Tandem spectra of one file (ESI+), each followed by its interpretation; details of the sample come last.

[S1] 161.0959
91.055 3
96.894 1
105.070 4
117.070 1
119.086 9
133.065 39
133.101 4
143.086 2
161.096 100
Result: Main product ions: 133.065 C9H9O+, 119.086 C9H11+. Ion formula C11H13O+; adduct and structure open. Elutes at 24.5 min.

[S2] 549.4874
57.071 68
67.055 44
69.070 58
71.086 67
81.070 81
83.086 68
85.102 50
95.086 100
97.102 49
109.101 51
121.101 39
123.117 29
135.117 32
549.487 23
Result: Ion formula C35H65O4+; adduct and structure open. Likely class: Glycerolipids. Elutes at 22.1 min.

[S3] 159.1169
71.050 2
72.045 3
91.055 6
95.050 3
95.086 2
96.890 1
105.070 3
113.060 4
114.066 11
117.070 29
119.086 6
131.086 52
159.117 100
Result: Ion formula C12H15+; adduct and structure open. Elutes at 19.3 min.

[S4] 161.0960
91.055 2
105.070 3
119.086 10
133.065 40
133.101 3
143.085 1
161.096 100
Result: Ion formula C11H13O+; adduct and structure open. Elutes at 22.0 min.

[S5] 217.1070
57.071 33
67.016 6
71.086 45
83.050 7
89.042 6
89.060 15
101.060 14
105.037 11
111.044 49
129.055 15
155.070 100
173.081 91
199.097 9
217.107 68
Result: Ion formula C10H17O5+; adduct and structure open. Elutes at 19.5 min.

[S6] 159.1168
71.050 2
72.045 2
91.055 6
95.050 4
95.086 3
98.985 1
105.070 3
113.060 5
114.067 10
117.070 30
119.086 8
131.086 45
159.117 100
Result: Ion formula C12H15+; adduct and structure open. Elutes at 19.9 min.

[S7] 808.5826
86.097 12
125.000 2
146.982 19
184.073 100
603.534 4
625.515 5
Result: No annotation. Elutes at 23.8 min.

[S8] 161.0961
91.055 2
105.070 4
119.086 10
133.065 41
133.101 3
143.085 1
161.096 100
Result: Main product ions: 133.065 C9H9O+, 119.086 C9H11+. Ion formula C11H13O+; adduct and structure open. Elutes at 20.7 min.

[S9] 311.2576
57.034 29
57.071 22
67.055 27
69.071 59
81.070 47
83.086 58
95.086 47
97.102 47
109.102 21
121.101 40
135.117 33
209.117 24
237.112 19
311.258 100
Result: Fragment formulas: 121.101 C9H13+, 97.102 C7H13+, 95.086 C7H11+, 83.086 C6H11+, 81.070 C6H9+, 69.071 C5H9+. Ion formula C19H35O3+; adduct and structure open. Likely class: Glycerolipids. Elutes at 20.8 min.

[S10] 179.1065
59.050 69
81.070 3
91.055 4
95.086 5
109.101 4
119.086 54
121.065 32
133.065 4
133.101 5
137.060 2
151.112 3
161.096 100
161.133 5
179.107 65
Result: Likely formula C11H14O2 ([M+H]+, ion C11H15O2+). Elutes at 21.1 min.
Structure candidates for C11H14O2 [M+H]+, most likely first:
- 1-[4-(2-hydroxypropan-2-yl)phenyl]ethanone, CC(=O)c1ccc(C(C)(C)O)cc1 31%
- 1-[3-(2-hydroxypropan-2-yl)phenyl]ethanone, CC(=O)c1cccc(C(C)(C)O)c1 8%
- something else 61%

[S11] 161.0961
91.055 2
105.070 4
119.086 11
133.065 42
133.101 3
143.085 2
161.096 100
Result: Ion formula C11H13O+; adduct and structure open. Elutes at 22.8 min.

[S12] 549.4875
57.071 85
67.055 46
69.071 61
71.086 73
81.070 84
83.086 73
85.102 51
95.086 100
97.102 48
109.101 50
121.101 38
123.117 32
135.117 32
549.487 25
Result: Fragment formulas: 95.086 C7H11+, 81.070 C6H9+, 57.071 C4H9+. Ion formula C35H65O4+; adduct and structure open. Likely class: Glycerolipids. Elutes at 24.7 min.

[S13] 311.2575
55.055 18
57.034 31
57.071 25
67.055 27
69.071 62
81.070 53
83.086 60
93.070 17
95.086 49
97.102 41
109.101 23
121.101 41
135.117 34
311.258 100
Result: Ion formula C19H35O3+; adduct and structure open. Likely class: Glycerolipids. May be an in-source fragment. Elutes at 24.6 min.

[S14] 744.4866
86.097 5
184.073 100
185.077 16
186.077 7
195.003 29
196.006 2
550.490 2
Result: No annotation. Elutes at 21.1 min.

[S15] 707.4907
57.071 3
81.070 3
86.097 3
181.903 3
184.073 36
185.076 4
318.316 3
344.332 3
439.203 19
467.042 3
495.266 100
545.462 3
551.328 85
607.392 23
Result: Unassigned. Elutes at 23.9 min.

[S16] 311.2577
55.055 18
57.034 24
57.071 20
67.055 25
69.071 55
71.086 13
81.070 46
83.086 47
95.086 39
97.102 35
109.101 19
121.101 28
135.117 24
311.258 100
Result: Ion formula C19H35O3+; adduct and structure open. Likely class: Glycerolipids. May be an in-source fragment. Elutes at 19.9 min.

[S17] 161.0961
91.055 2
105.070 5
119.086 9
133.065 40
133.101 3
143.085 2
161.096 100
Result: Ion formula C11H13O+; adduct and structure open. Elutes at 19.4 min.

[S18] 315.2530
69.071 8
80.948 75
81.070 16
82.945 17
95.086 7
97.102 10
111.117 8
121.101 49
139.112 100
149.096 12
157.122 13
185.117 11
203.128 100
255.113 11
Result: Main product ions: 203.128 C10H19O4+, 139.112 C9H15O+. Likely formula C18H34O4 ([M+H]+, ion C18H35O4+). Likely class: Fatty Acyls. Elutes at 19.5 min.
Structure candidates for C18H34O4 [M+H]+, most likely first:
- Dibutyl sebacate, CCCCOC(=O)CCCCCCCCC(=O)OCCCC 28%
- bis(2-methylpropyl) decanedioate, CC(C)COC(=O)CCCCCCCCC(=O)OCC(C)C 6%
- 1-O-butyl 10-O-(2-methylpropyl) decanedioate, CCCCOC(=O)CCCCCCCCC(=O)OCC(C)C 3%
- something else 63%

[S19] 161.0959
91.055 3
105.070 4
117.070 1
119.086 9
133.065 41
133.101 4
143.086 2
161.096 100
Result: Ion formula C11H13O+; adduct and structure open. Elutes at 21.2 min.

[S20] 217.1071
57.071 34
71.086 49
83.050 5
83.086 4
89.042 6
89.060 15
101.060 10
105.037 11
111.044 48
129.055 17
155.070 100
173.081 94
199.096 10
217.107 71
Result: Ion formula C10H17O5+; adduct and structure open. Elutes at 20.1 min.

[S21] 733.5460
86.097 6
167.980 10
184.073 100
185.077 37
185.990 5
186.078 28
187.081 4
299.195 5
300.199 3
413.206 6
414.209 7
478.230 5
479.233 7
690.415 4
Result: Not annotated. Elutes at 20.8 min.

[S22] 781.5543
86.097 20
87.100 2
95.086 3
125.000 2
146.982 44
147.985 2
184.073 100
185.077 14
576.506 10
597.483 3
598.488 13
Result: No confident match or formula. Elutes at 22.0 min.

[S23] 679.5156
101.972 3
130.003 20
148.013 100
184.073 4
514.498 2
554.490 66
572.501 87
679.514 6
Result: Unknown. Elutes at 21.0 min.

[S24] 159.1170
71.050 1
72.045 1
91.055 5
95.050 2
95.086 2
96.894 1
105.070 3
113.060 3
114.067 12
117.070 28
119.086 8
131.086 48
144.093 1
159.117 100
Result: Ion formula C12H15+; adduct and structure open. Elutes at 20.7 min.

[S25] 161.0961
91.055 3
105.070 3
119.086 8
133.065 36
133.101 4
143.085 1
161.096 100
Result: Ion formula C11H13O+; adduct and structure open. Elutes at 23.4 min.

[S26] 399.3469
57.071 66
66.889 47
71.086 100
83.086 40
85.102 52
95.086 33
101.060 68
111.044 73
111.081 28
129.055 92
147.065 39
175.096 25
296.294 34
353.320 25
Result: Likely formula C24H46O4 ([M+H]+, ion C24H47O4+). Elutes at 19.7 min.
Structure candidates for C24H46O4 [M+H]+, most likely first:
- bis(7-methyloctyl) hexanedioate, CC(C)CCCCCCOC(=O)CCCCC(=O)OCCCCCCC(C)C 16%
- dinonyl hexanedioate, CCCCCCCCCOC(=O)CCCCC(=O)OCCCCCCCCC 3%
- something else 81%

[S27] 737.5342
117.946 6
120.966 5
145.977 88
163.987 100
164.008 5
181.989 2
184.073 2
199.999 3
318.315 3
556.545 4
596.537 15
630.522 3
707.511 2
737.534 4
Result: Unassigned. Elutes at 23.5 min.

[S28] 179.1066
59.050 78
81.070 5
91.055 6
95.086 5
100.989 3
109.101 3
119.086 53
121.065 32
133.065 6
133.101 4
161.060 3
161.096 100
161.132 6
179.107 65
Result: Ion formula C11H15O2+; adduct and structure open. Likely class: Organooxygen compounds. Elutes at 20.1 min.

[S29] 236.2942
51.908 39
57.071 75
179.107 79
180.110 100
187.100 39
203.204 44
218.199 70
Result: No confident match or formula. Elutes at 23.8 min.

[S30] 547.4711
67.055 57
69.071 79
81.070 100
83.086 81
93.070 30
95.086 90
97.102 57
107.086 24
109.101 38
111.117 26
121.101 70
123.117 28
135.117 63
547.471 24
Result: Assigned ions: 135.117 C10H15+, 121.101 C9H13+, 95.086 C7H11+, 83.086 C6H11+, 81.070 C6H9+, 69.071 C5H9+. Ion formula C35H63O4+; adduct and structure open. Likely class: Glycerolipids. Elutes at 21.3 min.

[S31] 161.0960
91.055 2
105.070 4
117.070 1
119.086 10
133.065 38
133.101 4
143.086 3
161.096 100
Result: Ion formula C11H13O+; adduct and structure open. Elutes at 19.9 min.

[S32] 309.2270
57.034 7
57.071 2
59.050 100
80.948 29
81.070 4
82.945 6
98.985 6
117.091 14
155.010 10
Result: Likely formula C15H32O6 ([M+H]+, ion C15H33O6+). Elutes at 19.3 min.
Structure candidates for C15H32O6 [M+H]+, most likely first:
- PPG (5), CC(O)COC(C)COC(C)COC(C)COC(C)CO 30%
- CC(O)COCC(C)OC(C)COCC(C)OC(C)CO 5%
- CC(O)COC(C)COCC(C)OCC(C)OCC(C)O 3%
- something else 62%

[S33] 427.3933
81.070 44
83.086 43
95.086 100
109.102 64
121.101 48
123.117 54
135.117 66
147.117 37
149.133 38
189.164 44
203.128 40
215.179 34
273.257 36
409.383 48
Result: Formula only (level 4): ion C30H51O+; adduct uncertain. Elutes at 19.7 min.

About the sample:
Study organism: Bathymodiolus antarcticus|1684310
MS platform: Q Exactive
Study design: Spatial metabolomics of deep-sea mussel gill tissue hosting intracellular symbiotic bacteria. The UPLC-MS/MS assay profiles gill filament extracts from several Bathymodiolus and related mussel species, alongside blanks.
Preparation in this study: Gill filament tissue extracts analysed by UPLC-MS/MS on a Q Exactive.
Sample: material: gill filament
Data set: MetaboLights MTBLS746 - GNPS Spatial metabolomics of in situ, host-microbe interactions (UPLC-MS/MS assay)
